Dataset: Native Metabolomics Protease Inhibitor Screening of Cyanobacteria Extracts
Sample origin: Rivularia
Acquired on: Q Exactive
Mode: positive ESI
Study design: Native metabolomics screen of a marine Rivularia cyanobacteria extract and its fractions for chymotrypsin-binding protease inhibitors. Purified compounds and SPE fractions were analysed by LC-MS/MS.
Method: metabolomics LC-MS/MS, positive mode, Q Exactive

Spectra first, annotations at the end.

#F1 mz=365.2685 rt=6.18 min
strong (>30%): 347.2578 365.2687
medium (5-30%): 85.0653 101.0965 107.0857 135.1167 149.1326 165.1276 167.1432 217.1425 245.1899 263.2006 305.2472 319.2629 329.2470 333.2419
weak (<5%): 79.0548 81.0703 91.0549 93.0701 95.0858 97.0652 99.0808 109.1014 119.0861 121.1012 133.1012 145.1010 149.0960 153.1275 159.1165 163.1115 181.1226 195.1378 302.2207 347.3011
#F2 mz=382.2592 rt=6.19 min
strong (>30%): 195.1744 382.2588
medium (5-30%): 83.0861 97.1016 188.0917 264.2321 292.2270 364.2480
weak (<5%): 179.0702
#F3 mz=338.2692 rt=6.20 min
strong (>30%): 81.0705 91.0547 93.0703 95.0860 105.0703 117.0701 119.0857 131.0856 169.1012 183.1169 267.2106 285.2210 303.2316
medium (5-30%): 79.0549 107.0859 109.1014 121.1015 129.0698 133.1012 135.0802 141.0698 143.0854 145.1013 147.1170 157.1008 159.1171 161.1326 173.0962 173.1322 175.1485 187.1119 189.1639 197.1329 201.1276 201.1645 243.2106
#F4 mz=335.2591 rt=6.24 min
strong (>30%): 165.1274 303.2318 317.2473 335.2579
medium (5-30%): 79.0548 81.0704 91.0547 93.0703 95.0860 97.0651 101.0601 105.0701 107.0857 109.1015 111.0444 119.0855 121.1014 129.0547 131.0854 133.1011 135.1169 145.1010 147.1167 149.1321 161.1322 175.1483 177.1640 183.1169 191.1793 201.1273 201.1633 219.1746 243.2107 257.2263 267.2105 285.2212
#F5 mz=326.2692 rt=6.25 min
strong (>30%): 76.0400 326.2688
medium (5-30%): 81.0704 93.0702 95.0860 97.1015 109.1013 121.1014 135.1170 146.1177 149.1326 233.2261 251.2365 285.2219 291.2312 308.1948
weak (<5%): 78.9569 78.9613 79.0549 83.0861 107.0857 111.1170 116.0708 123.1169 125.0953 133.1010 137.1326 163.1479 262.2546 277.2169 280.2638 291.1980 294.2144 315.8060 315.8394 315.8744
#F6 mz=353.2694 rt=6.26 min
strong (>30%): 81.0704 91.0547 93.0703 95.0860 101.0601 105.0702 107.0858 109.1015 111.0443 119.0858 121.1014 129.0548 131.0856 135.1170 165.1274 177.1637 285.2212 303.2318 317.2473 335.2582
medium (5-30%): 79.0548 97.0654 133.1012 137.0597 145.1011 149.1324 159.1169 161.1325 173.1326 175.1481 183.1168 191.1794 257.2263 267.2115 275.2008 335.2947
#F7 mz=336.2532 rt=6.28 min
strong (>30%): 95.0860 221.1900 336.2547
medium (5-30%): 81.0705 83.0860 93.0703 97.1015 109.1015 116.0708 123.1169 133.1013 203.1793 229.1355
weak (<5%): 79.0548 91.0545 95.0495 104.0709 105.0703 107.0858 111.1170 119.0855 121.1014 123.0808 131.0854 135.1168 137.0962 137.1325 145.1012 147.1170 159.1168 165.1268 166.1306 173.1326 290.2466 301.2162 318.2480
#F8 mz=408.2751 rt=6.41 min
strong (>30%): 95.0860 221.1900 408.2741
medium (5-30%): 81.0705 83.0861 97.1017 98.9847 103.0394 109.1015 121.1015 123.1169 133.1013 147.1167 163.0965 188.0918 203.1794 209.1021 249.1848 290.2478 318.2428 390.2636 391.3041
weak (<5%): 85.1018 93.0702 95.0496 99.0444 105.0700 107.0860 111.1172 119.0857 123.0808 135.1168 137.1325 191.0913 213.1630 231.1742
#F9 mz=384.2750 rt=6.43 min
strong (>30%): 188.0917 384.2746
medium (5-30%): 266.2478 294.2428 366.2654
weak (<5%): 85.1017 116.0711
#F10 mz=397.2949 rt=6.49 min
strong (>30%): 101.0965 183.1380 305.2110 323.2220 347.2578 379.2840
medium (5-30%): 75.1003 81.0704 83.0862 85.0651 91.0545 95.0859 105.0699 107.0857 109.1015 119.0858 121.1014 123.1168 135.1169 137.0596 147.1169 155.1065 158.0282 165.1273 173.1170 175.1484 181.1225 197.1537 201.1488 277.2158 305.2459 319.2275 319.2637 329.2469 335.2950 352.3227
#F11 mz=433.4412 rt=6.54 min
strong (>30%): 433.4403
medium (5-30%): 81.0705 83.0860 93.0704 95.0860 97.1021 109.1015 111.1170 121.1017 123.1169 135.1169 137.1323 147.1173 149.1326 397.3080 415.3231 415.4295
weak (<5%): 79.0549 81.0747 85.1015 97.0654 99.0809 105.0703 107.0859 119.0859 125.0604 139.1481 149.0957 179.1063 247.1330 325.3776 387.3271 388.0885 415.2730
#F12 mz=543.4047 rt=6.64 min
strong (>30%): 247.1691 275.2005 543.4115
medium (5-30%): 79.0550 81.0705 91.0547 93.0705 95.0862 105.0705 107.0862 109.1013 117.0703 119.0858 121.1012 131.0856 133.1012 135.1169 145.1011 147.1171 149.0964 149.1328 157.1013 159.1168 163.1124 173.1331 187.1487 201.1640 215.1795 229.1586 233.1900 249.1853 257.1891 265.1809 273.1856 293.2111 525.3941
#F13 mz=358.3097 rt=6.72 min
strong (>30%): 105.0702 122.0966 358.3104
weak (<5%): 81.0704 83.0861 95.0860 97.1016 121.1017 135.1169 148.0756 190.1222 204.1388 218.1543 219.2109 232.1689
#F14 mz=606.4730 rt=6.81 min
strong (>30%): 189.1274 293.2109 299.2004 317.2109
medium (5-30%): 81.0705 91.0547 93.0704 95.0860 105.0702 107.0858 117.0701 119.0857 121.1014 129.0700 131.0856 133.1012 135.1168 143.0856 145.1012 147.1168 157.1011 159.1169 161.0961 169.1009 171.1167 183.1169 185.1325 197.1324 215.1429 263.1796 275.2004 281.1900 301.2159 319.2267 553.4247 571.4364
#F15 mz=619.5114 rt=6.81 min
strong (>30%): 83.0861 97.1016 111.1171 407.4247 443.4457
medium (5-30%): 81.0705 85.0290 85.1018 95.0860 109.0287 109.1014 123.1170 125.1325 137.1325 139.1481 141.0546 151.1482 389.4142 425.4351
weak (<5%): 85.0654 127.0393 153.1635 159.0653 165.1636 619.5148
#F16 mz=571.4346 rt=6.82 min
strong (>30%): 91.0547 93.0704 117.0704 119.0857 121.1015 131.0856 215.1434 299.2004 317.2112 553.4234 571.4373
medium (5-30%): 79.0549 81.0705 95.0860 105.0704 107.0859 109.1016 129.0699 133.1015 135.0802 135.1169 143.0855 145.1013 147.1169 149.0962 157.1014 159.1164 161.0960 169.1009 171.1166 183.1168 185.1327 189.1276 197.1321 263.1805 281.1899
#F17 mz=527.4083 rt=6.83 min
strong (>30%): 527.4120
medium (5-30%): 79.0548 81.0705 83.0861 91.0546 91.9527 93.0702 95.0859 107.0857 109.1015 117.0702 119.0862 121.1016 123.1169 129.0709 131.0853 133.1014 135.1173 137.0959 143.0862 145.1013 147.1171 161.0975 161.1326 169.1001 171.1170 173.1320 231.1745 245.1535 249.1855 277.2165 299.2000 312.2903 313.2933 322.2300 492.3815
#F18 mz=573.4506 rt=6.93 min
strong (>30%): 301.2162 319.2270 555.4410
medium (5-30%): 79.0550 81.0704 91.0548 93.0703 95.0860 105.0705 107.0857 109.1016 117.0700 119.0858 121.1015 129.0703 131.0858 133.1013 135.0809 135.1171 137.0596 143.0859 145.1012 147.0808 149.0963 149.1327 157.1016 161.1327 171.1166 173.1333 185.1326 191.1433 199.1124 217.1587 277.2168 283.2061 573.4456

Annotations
F1 (365.2685): Composition C22H37O4+; not identified further.
Annotated peaks: 81.0703: C6H9+ | 85.0653: C5H9O+ | 93.0701: C7H9+ | 95.0858: C7H11+ | 101.0965: C6H13O+ | 107.0857: C8H11+ | 109.1014: C8H13+ | 121.1012: C9H13+ | 135.1167: C10H15+ | 149.1326: C11H17+ | 153.1275: C10H17O+ | 165.1276: C11H17O+ | 167.1432: C11H19O+ | 245.1899: C17H25O+ | 263.2006: C17H27O2+ | 305.2472: C20H33O2+ loss of C2H4O2 | 319.2629: C21H35O2+ loss of CH2O2 | 329.2470: C22H33O2+ loss of 2 H2O | 333.2419: C21H33O3+ loss of CH4O | 347.2578: C22H35O3+ loss of H2O | 365.2687: C22H37O4+ precursor
F2 (382.2592): Likely formula C21H35NO5 ([M+H]+, ion C21H36NO5+). Class: Carboxylic acids and derivatives.
Annotated peaks: 83.0861: C6H11+ | 97.1016: C7H13+ | 188.0917: C8H14NO4+ | 195.1744: C13H23O+ | 264.2321: C17H30NO+ | 292.2270: C18H30NO2+ loss of C3H6O3 | 364.2480: C21H34NO4+ loss of H2O | 382.2588: C21H36NO5+ precursor
Chance of each structure for C21H35NO5 [M+H]+: 13% CCCCCCCCCC=C(C)C(=O)N1CCCC1C(=O)OC(C)C(=O)O (in silico) | 87% not listed
F3 (338.2692): Composition C20H36NO3+; not identified further.
Annotated peaks: 79.0549: C6H7+ | 81.0705: C6H9+ | 91.0547: C7H7+ | 93.0703: C7H9+ | 95.0860: C7H11+ | 105.0703: C8H9+ | 107.0859: C8H11+ | 109.1014: C8H13+ | 117.0701: C9H9+ | 119.0857: C9H11+ | 121.1015: C9H13+ | 129.0698: C10H9+ | 131.0856: C10H11+ | 133.1012: C10H13+ | 135.0802: C9H11O+ | 141.0698: C11H9+ | 143.0854: C11H11+ | 145.1013: C11H13+ | 147.1170: C11H15+ | 157.1008: C12H13+ | 159.1171: C12H15+ | 161.1326: C12H17+ | 169.1012: C13H13+ | 173.0962: C12H13O+ | 173.1322: C13H17+ | 175.1485: C13H19+ | 183.1169: C14H15+ | 189.1639: C14H21+ | 243.2106: C18H27+ loss of C2H9NO3 | 267.2106: C20H27+ loss of H9NO3 | 285.2210: C20H29O+ loss of 2 H2O + NH3 | 303.2316: C20H31O2+ loss of H2O + NH3
F4 (335.2591): Composition C21H35O3+; not identified further. Possibly an in-source product of F6.
Annotated peaks: 79.0548: C6H7+ | 81.0704: C6H9+ | 91.0547: C7H7+ | 93.0703: C7H9+ | 95.0860: C7H11+ | 97.0651: C6H9O+ | 101.0601: C5H9O2+ | 105.0701: C8H9+ | 107.0857: C8H11+ | 109.1015: C8H13+ | 111.0444: C6H7O2+ | 119.0855: C9H11+ | 121.1014: C9H13+ | 129.0547: C6H9O3+ | 131.0854: C10H11+ | 133.1011: C10H13+ | 135.1169: C10H15+ | 145.1010: C11H13+ | 147.1167: C11H15+ | 149.1321: C11H17+ | 161.1322: C12H17+ | 165.1274: C11H17O+ | 175.1483: C13H19+ | 177.1640: C13H21+ | 183.1169: C14H15+ | 191.1793: C14H23+ | 201.1633: C15H21+ | 219.1746: C15H23O+ | 243.2107: C18H27+ loss of C3H8O3 | 257.2263: C19H29+ loss of C2H6O3 | 267.2105: C20H27+ loss of CH8O3 | 285.2212: C20H29O+ loss of CH6O2 | 303.2318: C20H31O2+ loss of CH4O | 317.2473: C21H33O2+ loss of H2O | 335.2579: C21H35O3+ precursor
F5 (326.2692): Composition C19H36NO3+; not identified further.
Annotated peaks: 76.0400: C2H6NO2+ | 79.0549: C6H7+ | 81.0704: C6H9+ | 83.0861: C6H11+ | 93.0702: C7H9+ | 95.0860: C7H11+ | 97.1015: C7H13+ | 107.0857: C8H11+ | 109.1013: C8H13+ | 111.1170: C8H15+ | 116.0708: C5H10NO2+ | 121.1014: C9H13+ | 123.1169: C9H15+ | 135.1170: C10H15+ | 137.1326: C10H17+ | 146.1177: C7H16NO2+ | 149.1326: C11H17+ | 163.1479: C12H19+ | 233.2261: C17H29+ loss of C2H7NO3 | 251.2365: C17H31O+ loss of C2H5NO2 | 280.2638: C18H34NO+ loss of CH2O2 | 291.2312: C19H31O2+ loss of H2O + NH3 | 326.2688: C19H36NO3+ precursor
F6 (353.2694): Composition C21H37O4+; not identified further.
Annotated peaks: 79.0548: C6H7+ | 81.0704: C6H9+ | 91.0547: C7H7+ | 93.0703: C7H9+ | 95.0860: C7H11+ | 97.0654: C6H9O+ | 101.0601: C5H9O2+ | 105.0702: C8H9+ | 107.0858: C8H11+ | 109.1015: C8H13+ | 111.0443: C6H7O2+ | 119.0858: C9H11+ | 121.1014: C9H13+ | 129.0548: C6H9O3+ | 131.0856: C10H11+ | 133.1012: C10H13+ | 135.1170: C10H15+ | 137.0597: C8H9O2+ | 145.1011: C11H13+ | 149.1324: C11H17+ | 159.1169: C12H15+ | 161.1325: C12H17+ | 165.1274: C11H17O+ | 173.1326: C13H17+ | 175.1481: C13H19+ | 177.1637: C13H21+ | 183.1168: C14H15+ | 191.1794: C14H23+ | 257.2263: C19H29+ loss of C2H8O4 | 267.2115: C20H27+ loss of CH10O4 | 275.2008: C18H27O2+ loss of C3H10O2 | 285.2212: C20H29O+ loss of CH8O3 | 303.2318: C20H31O2+ loss of CH6O2 | 317.2473: C21H33O2+ loss of 2 H2O | 335.2582: C21H35O3+ loss of H2O
F7 (336.2532): Likely formula C20H33NO3 ([M+H]+, ion C20H34NO3+).
Annotated peaks: 81.0705: C6H9+ | 83.0860: C6H11+ | 93.0703: C7H9+ | 95.0860: C7H11+ | 97.1015: C7H13+ | 109.1015: C8H13+ | 116.0708: C5H10NO2+ | 121.1014: C9H13+ | 123.1169: C9H15+ | 133.1013: C10H13+ | 203.1793: C15H23+ | 221.1900: C15H25O+ | 301.2162: C20H29O2+ loss of H2O + NH3 | 336.2547: C20H34NO3+ precursor
F8 (408.2751): Composition C23H38NO5+; not identified further.
Annotated peaks: 81.0705: C6H9+ | 83.0861: C6H11+ | 93.0702: C7H9+ | 95.0860: C7H11+ | 97.1017: C7H13+ | 103.0394: C4H7O3+ | 105.0700: C8H9+ | 109.1015: C8H13+ | 121.1015: C9H13+ | 123.1169: C9H15+ | 133.1013: C10H13+ | 135.1168: C10H15+ | 147.1167: C11H15+ | 163.0965: C7H15O4+ | 188.0918: C8H14NO4+ | 203.1794: C15H23+ | 213.1630: C16H21+ | 221.1900: C15H25O+ | 249.1848: C16H25O2+ | 290.2478: C19H32NO+ | 318.2428: C20H32NO2+ loss of C3H6O3 | 390.2636: C23H36NO4+ loss of H2O | 408.2741: C23H38NO5+ precursor
F9 (384.2750): Composition C21H38NO5+; not identified further. Class: Carboxylic acids and derivatives.
Annotated peaks: 188.0917: C8H14NO4+ | 266.2478: C17H32NO+ | 294.2428: C18H32NO2+ loss of C3H6O3 | 366.2654: C21H36NO4+ loss of H2O | 384.2746: C21H38NO5+ precursor
F10 (397.2949): Ion formula probably C23H41O5+.
Annotated peaks: 81.0704: C6H9+ | 83.0862: C6H11+ | 85.0651: C5H9O+ | 91.0545: C7H7+ | 95.0859: C7H11+ | 101.0965: C6H13O+ | 105.0699: C8H9+ | 107.0857: C8H11+ | 109.1015: C8H13+ | 119.0858: C9H11+ | 121.1014: C9H13+ | 123.1168: C9H15+ | 135.1169: C10H15+ | 137.0596: C8H9O2+ | 147.1169: C11H15+ | 155.1065: C9H15O2+ | 165.1273: C11H17O+ | 173.1170: C9H17O3+ | 175.1484: C13H19+ | 181.1225: C11H17O2+ | 183.1380: C11H19O2+ | 197.1537: C12H21O2+ | 201.1488: C11H21O3+ | 277.2158: C18H29O2+ | 319.2275: C20H31O3+ loss of C3H10O2 | 319.2637: C21H35O2+ loss of C2H6O3 | 323.2220: C19H31O4+ loss of C4H10O | 329.2469: C22H33O2+ loss of CH8O3 | 335.2950: C22H39O2+ loss of CH2O3 | 347.2578: C22H35O3+ loss of CH6O2 | 379.2840: C23H39O4+ loss of H2O
F11 (433.4412): Composition C30H57O+; not identified further.
Annotated peaks: 79.0549: C6H7+ | 81.0705: C6H9+ | 83.0860: C6H11+ | 85.1015: C6H13+ | 93.0704: C7H9+ | 95.0860: C7H11+ | 97.0654: C6H9O+ | 97.1021: C7H13+ | 99.0809: C6H11O+ | 105.0703: C8H9+ | 107.0859: C8H11+ | 109.1015: C8H13+ | 111.1170: C8H15+ | 119.0859: C9H11+ | 121.1017: C9H13+ | 123.1169: C9H15+ | 135.1169: C10H15+ | 137.1323: C10H17+ | 139.1481: C10H19+ | 147.1173: C11H15+ | 149.1326: C11H17+ | 415.4295: C30H55+ loss of H2O | 433.4403: C30H57O+ precursor
F12 (543.4047): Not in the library, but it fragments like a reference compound (COC(=O)C1(C)CCC2(C)CCC3(C)C(=C2C1)CC(=O)C1C2(C)CCC(O)C(C)(C)C2CCC13C) offset by +58.0419 = +C3H6O. Likely C34H54O5, observed as [M+H]+. The link is tentative.
Annotated peaks: 79.0550: C6H7+ | 81.0705: C6H9+ | 91.0547: C7H7+ | 93.0705: C7H9+ | 95.0862: C7H11+ | 105.0705: C8H9+ | 107.0862: C8H11+ | 109.1013: C8H13+ | 119.0858: C9H11+ | 121.1012: C9H13+ | 131.0856: C10H11+ | 133.1012: C10H13+ | 135.1169: C10H15+ | 145.1011: C11H13+ | 147.1171: C11H15+ | 149.0964: C10H13O+ | 149.1328: C11H17+ | 157.1013: C12H13+ | 159.1168: C12H15+ | 163.1124: C11H15O+ | 173.1331: C13H17+ | 187.1487: C14H19+ | 229.1586: C16H21O+ | 233.1900: C16H25O+ | 257.1891: C18H25O+ | 273.1856: C18H25O2+ | 275.2005: C18H27O2+ | 293.2111: C18H29O3+
F13 (358.3097): Likely formula C24H39NO ([M+H]+, ion C24H40NO+).
Annotated peaks: 83.0861: C6H11+ | 105.0702: C8H9+ | 122.0966: C8H12N+ | 148.0756: C9H10NO+ | 358.3104: C24H40NO+ precursor
F14 (606.4730): Likely formula C36H60O6 ([M+NH4]+, ion C36H64NO6+).
Annotated peaks: 81.0705: C6H9+ | 91.0547: C7H7+ | 93.0704: C7H9+ | 95.0860: C7H11+ | 105.0702: C8H9+ | 107.0858: C8H11+ | 117.0701: C9H9+ | 119.0857: C9H11+ | 121.1014: C9H13+ | 129.0700: C10H9+ | 131.0856: C10H11+ | 133.1012: C10H13+ | 135.1168: C10H15+ | 143.0856: C11H11+ | 145.1012: C11H13+ | 147.1168: C11H15+ | 157.1011: C12H13+ | 159.1169: C12H15+ | 161.0961: C11H13O+ | 169.1009: C13H13+ | 171.1167: C13H15+ | 183.1169: C14H15+ | 185.1325: C14H17+ | 189.1274: C13H17O+ | 197.1324: C15H17+ | 215.1429: C15H19O+ | 263.1796: C20H23+ | 275.2004: C18H27O2+ | 281.1900: C20H25O+ | 293.2109: C18H29O3+ | 299.2004: C20H27O2+ | 301.2159: C20H29O2+ | 317.2109: C20H29O3+ | 319.2267: C20H31O3+ | 553.4247: C36H57O4+ loss of 2 H2O + NH3 | 571.4364: C36H59O5+ loss of H2O + NH3
F15 (619.5114): Likely formula C35H70O8 ([M+H]+, ion C35H71O8+).
Annotated peaks: 81.0705: C6H9+ | 83.0861: C6H11+ | 85.0290: C4H5O2+ | 85.1018: C6H13+ | 95.0860: C7H11+ | 97.1016: C7H13+ | 109.0287: C6H5O2+ | 109.1014: C8H13+ | 111.1171: C8H15+ | 123.1170: C9H15+ | 125.1325: C9H17+ | 137.1325: C10H17+ | 139.1481: C10H19+ | 141.0546: C7H9O3+ | 151.1482: C11H19+ | 407.4247: C28H55O+ | 425.4351: C28H57O2+ | 443.4457: C28H59O3+ | 619.5148: C35H71O8+ precursor
F16 (571.4346): Precursor ion composition C36H59O5+; no structure assigned. Possibly an in-source product of F14.
Annotated peaks: 79.0549: C6H7+ | 81.0705: C6H9+ | 91.0547: C7H7+ | 93.0704: C7H9+ | 95.0860: C7H11+ | 105.0704: C8H9+ | 107.0859: C8H11+ | 109.1016: C8H13+ | 117.0704: C9H9+ | 119.0857: C9H11+ | 121.1015: C9H13+ | 129.0699: C10H9+ | 131.0856: C10H11+ | 133.1015: C10H13+ | 135.0802: C9H11O+ | 135.1169: C10H15+ | 143.0855: C11H11+ | 145.1013: C11H13+ | 147.1169: C11H15+ | 149.0962: C10H13O+ | 157.1014: C12H13+ | 159.1164: C12H15+ | 161.0960: C11H13O+ | 169.1009: C13H13+ | 171.1166: C13H15+ | 183.1168: C14H15+ | 185.1327: C14H17+ | 189.1276: C13H17O+ | 197.1321: C15H17+ | 215.1434: C15H19O+ | 263.1805: C20H23+ | 281.1899: C20H25O+ | 299.2004: C20H27O2+ | 317.2112: C20H29O3+ | 553.4234: C36H57O4+ loss of H2O | 571.4373: C36H59O5+ precursor
F17 (527.4083): Ion formula probably C34H55O4+.
Annotated peaks: 79.0548: C6H7+ | 81.0705: C6H9+ | 83.0861: C6H11+ | 91.0546: C7H7+ | 93.0702: C7H9+ | 95.0859: C7H11+ | 107.0857: C8H11+ | 109.1015: C8H13+ | 117.0702: C9H9+ | 119.0862: C9H11+ | 121.1016: C9H13+ | 123.1169: C9H15+ | 129.0709: C10H9+ | 131.0853: C10H11+ | 133.1014: C10H13+ | 135.1173: C10H15+ | 137.0959: C9H13O+ | 143.0862: C11H11+ | 145.1013: C11H13+ | 147.1171: C11H15+ | 161.1326: C12H17+ | 171.1170: C13H15+ | 173.1320: C13H17+ | 231.1745: C16H23O+ | 245.1535: C16H21O2+ | 249.1855: C16H25O2+ | 277.2165: C18H29O2+ | 299.2000: C20H27O2+ | 322.2300: C23H30O+• | 527.4120: C34H55O4+ precursor
F18 (573.4506): The ion is best explained as C36H61O5+.
Annotated peaks: 79.0550: C6H7+ | 81.0704: C6H9+ | 91.0548: C7H7+ | 93.0703: C7H9+ | 95.0860: C7H11+ | 105.0705: C8H9+ | 107.0857: C8H11+ | 109.1016: C8H13+ | 117.0700: C9H9+ | 119.0858: C9H11+ | 121.1015: C9H13+ | 129.0703: C10H9+ | 131.0858: C10H11+ | 133.1013: C10H13+ | 135.0809: C9H11O+ | 135.1171: C10H15+ | 137.0596: C8H9O2+ | 143.0859: C11H11+ | 145.1012: C11H13+ | 147.0808: C10H11O+ | 149.0963: C10H13O+ | 149.1327: C11H17+ | 157.1016: C12H13+ | 161.1327: C12H17+ | 171.1166: C13H15+ | 173.1333: C13H17+ | 185.1326: C14H17+ | 191.1433: C13H19O+ | 199.1124: C14H15O+ | 217.1587: C15H21O+ | 277.2168: C18H29O2+ | 283.2061: C20H27O+ | 301.2162: C20H29O2+ | 319.2270: C20H31O3+ | 555.4410: C36H59O4+ loss of H2O | 573.4456: C36H61O5+ precursor
